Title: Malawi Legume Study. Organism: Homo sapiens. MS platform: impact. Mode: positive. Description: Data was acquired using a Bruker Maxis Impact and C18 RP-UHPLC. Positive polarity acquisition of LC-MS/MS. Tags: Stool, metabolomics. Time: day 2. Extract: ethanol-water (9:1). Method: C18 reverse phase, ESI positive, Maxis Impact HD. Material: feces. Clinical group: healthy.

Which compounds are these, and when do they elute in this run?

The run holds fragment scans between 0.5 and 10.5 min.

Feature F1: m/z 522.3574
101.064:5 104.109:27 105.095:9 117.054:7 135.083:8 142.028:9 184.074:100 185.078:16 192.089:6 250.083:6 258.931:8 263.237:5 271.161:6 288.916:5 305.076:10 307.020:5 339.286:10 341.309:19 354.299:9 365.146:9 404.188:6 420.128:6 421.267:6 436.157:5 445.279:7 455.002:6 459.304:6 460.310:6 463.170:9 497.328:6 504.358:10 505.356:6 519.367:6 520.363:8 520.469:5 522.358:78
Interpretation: Assigned ions: 354.299 C21H40NO3+, 263.237 C18H31O+, 250.083 C9H17NO5P+, 117.054 C5H9O3+. Composition C26H53NO7P+; not identified further. Retention 6.4 min.

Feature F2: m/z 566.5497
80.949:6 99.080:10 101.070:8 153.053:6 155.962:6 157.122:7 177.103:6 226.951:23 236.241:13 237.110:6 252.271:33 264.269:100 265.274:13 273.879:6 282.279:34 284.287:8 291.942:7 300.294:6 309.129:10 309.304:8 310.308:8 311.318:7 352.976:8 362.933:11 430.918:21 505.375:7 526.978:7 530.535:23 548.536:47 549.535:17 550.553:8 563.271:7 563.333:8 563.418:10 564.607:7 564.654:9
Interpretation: Assigned ions: 548.536 C36H70NO2+, 264.269 C18H34N+. Lipid: Cer 18:1;O2/18:0 (C36H71NO3, [M+H]+). Double-bond positions are not determined. Retention 10.5 min.

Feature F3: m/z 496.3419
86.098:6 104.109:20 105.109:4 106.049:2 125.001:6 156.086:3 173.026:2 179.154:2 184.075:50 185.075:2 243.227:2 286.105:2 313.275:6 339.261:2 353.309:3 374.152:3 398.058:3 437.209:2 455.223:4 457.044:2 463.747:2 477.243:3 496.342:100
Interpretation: lysophosphatidylcholine; LPC 16:0; C24H50NO7P; [M+H]+. Retention 6.2 min.

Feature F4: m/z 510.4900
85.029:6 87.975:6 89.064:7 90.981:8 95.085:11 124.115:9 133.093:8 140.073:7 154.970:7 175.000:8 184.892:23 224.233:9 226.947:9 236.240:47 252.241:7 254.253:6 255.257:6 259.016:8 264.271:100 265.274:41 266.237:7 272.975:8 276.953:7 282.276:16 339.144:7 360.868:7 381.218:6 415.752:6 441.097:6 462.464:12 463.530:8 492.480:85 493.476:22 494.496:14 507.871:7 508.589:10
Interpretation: Fragment formulas: 492.480 C32H62NO2+, 462.464 C31H60NO+, 264.271 C18H34N+, 95.085 C7H11+, 85.029 C4H5O2+. ceramide; Cer 32:1;O2; C32H63NO3; [M+H]+. Retention 9.2 min.

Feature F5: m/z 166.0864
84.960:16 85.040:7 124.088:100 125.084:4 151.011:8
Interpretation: Composition C9H12NO2+; not identified further. Retention 6.9 min.

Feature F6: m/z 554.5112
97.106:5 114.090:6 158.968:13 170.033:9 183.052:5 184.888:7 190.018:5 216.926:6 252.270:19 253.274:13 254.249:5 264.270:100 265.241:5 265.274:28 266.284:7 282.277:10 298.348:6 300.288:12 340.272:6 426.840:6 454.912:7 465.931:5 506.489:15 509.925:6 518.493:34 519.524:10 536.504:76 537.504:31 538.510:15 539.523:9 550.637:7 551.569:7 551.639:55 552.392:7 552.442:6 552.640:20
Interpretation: Likely formula C34H67NO4 ([M+H]+, ion C34H68NO4+). Likely class: Sphingolipids. Retention 9.4 min.

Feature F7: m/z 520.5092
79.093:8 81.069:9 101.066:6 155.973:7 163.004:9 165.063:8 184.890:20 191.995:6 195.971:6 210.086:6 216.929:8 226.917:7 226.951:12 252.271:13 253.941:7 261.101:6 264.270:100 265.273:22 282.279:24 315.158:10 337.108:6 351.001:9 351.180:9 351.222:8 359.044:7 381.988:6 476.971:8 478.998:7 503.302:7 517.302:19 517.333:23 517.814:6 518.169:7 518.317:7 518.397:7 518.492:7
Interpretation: Fragment formulas: 282.279 C18H36NO+, 264.270 C18H34N+. Composition C34H66NO2+; not identified further. Likely class: Sphingolipids. Retention 9.8 min.
